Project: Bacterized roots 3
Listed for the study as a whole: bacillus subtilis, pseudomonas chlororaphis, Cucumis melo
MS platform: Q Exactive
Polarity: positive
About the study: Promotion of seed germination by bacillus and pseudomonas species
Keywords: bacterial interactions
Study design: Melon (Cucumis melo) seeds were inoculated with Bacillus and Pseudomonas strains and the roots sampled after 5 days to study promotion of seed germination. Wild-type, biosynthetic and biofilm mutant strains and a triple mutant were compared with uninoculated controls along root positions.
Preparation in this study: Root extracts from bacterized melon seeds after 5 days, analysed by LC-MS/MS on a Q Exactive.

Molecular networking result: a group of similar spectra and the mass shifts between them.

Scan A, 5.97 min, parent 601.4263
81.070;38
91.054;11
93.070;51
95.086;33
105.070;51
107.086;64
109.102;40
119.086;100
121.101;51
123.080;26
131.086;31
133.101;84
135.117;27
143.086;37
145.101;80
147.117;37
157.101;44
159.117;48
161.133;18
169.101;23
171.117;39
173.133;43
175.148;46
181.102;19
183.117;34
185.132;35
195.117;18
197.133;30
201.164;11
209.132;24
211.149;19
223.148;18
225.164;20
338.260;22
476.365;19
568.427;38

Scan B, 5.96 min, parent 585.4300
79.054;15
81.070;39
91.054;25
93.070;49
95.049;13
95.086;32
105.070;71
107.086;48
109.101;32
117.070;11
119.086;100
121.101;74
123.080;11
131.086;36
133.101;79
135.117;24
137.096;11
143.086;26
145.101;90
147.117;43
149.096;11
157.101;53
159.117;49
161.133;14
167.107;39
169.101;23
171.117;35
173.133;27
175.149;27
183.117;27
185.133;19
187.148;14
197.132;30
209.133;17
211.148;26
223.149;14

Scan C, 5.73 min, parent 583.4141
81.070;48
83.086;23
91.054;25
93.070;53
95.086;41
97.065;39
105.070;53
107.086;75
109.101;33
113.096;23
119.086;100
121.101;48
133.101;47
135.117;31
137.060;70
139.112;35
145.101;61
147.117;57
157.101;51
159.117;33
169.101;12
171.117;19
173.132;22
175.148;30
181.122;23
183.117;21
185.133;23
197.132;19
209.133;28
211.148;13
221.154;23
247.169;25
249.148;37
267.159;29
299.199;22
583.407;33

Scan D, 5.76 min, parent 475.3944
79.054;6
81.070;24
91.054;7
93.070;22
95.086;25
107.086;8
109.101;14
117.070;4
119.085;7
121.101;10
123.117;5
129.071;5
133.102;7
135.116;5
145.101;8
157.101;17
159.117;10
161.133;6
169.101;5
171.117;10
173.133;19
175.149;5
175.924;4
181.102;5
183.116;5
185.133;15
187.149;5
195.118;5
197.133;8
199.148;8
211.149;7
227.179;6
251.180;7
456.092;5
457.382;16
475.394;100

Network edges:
A = B +O (15.996)
B = C +H2 (2.016)
B = D +C6H6O2 (110.036)

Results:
B: [M+H]+ of C40H56O3. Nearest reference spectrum Antheraxanthin, CC(C=CC=C(C)C=CC1=C(C)CC(O)CC1(C)C)=CC=CC=C(C)C=CC=C(C)C=CC12OC1(C)CC(O)CC2(C)C; the fit is partial, so an isomer is as likely.
A: Composition C40H57O4+; not identified further.
C: Ion formula probably C40H55O3+. Another ion of the same compound would help confirm this.
D: Fragments: 457.382 C34H49+, 173.133 C13H17+, 157.101 C12H13+, 95.086 C7H11+, 93.070 C7H9+, 81.070 C6H9+. Precursor ion composition C34H51O+; no structure assigned.
